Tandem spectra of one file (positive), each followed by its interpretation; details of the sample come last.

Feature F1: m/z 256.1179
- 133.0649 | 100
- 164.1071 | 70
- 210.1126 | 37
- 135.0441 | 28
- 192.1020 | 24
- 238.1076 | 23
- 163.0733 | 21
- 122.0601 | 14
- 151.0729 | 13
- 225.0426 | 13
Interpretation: The ion is C12H18NO5+. (p = 0.95). RT = 2.4 min

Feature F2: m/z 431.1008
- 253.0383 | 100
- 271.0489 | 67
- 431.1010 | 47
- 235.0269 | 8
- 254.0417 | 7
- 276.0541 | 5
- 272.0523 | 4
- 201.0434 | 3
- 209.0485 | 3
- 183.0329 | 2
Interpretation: Unassigned. RT = 2.6 min

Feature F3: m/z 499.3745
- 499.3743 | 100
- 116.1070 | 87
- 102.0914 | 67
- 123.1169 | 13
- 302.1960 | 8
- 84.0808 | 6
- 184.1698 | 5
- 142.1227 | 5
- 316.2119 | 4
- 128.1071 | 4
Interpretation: Likely formula C27H50N2O6 ([M+H]+, ion C27H51N2O6+). (p = 0.97). RT = 2.5 min

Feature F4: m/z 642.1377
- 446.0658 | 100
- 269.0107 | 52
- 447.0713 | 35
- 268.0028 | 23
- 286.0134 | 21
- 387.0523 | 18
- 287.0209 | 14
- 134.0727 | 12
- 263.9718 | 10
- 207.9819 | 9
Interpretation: Unassigned. RT = 2.6 min

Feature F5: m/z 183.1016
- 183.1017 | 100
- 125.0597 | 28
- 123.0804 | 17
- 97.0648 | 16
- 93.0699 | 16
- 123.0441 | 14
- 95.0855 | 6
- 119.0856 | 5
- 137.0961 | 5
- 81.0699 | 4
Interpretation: The ion is C10H15O3+. (p = 1.00). RT = 2.5 min

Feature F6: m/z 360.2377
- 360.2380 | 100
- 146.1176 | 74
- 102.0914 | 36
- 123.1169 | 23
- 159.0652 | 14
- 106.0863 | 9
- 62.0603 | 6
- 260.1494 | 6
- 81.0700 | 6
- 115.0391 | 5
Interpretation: Likely formula C18H33NO6 ([M+H]+, ion C18H34NO6+). (p = 0.98). RT = 2.7 min.
Possible structures for C18H33NO6 [M+H]+ (probability): 4% COC(=O)CCC(=O)OC1CC(C)(C)N(OCC(C)(C)O)C(C)(C)C1; 3% CC(C)(O)CON1C(C)(C)CC(OC(=O)CCCC(=O)O)CC1(C)C; 3% CC1(C)CC(O)CC(C)(C)N1CCOCCOC(=O)CCCC(=O)O (in silico); 90% other

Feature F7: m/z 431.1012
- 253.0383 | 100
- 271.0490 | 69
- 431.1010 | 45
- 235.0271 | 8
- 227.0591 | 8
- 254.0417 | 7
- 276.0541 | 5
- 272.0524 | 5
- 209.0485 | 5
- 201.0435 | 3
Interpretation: No annotation. RT = 2.7 min

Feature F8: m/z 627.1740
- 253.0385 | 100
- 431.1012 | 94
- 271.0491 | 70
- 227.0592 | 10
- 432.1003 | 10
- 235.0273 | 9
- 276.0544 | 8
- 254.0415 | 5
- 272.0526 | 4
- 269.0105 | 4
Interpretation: Unassigned. RT = 2.7 min

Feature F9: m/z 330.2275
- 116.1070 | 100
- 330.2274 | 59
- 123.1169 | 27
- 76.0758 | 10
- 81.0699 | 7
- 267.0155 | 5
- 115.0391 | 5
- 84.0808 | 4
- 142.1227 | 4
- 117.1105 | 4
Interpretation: Fragments: 123.1169 C9H15+, 116.1070 C6H14NO+, 81.0699 C6H9+, 76.0758 C3H10NO+. Likely formula C17H31NO5 ([M+H]+, ion C17H32NO5+). Class: Fatty Acyls. (p = 0.96). RT = 2.7 min.
Possible structures for C17H31NO5 [M+H]+ (probability): 9% COCCN1C(C)(C)CC(OC(=O)CCCC(=O)O)CC1(C)C (in silico); 6% COCCN1C(C)(C)CC(OC(=O)CCC(=O)OC)CC1(C)C (in silico); 85% other

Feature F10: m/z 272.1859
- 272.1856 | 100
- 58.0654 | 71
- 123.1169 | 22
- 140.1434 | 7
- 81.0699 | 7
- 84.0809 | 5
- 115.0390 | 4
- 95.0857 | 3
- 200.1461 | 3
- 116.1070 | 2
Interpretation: Likely formula C14H25NO4 ([M+H]+, ion C14H26NO4+). Class: Fatty Acyls. (p = 0.94). RT = 2.4 min.
Possible structures for C14H25NO4 [M+H]+ (probability): 25% COC(=O)CCC(=O)OC1CC(C)(C)NC(C)(C)C1; 23% CC1(C)CC(OC(=O)CCCC(=O)O)CC(C)(C)N1; 4% CC(CC(=O)OC1CC(C)(C)NC(C)(C)C1)C(=O)O; 48% other

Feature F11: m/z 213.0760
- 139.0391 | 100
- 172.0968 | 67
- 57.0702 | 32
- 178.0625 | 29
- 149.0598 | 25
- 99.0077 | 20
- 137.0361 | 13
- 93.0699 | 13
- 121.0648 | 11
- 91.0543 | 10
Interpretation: Main product ions: 139.0391 C7H7O3+, 57.0702 C4H9+. The ion is C10H13O5+. (p = 1.00). RT = 2.4 min

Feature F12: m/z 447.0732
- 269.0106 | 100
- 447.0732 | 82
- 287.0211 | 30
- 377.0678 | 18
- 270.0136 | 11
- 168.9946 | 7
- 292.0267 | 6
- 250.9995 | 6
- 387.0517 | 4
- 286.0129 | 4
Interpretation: Unknown. RT = 2.6 min

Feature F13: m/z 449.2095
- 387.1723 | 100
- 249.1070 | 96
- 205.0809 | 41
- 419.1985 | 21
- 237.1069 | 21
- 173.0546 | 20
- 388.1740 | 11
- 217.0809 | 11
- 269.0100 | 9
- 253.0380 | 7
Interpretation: Unknown. RT = 2.5 min

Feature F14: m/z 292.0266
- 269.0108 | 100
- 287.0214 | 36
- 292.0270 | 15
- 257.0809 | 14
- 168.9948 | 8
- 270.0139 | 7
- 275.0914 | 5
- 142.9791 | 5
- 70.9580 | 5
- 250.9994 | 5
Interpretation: No annotation. RT = 2.7 min

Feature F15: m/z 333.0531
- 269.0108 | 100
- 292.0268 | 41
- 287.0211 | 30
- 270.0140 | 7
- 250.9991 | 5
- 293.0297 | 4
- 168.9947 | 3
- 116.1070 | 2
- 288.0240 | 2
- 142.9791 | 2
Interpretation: Not annotated. RT = 2.7 min

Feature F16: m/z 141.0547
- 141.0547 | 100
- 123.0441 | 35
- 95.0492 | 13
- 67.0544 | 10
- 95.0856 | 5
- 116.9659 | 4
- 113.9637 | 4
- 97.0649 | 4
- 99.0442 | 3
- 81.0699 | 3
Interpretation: Fragments: 123.0441 C7H7O2+, 95.0492 C6H7O+. The ion is C7H9O3+. (p = 1.00). RT = 2.5 min

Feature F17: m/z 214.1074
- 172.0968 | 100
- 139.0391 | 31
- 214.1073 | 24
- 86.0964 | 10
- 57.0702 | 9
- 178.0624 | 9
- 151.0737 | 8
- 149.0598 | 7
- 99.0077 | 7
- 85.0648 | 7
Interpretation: The ion is C10H16NO4+. (p = 1.00). RT = 2.5 min

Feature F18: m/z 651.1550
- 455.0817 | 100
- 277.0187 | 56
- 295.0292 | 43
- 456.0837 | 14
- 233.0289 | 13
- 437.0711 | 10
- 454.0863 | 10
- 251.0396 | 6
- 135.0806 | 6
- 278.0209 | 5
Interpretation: Unknown. RT = 2.6 min

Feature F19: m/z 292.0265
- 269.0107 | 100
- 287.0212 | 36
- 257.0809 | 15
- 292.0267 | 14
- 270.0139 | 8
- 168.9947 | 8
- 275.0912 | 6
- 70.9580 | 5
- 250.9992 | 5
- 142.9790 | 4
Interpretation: Unassigned. RT = 2.5 min

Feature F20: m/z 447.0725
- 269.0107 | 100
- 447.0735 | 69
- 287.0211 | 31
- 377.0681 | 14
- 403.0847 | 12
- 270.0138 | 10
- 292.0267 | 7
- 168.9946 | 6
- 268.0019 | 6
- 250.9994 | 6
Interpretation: No annotation. RT = 2.7 min

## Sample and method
Sample origin: Alternaria
Instrument: Q Exactive
Study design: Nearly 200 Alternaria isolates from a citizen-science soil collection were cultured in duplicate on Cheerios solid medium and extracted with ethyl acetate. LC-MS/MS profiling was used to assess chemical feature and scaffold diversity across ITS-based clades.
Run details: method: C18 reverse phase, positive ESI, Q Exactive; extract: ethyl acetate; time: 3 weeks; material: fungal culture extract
Dataset: Chemical and Genetic Fungal Diversity
MassIVE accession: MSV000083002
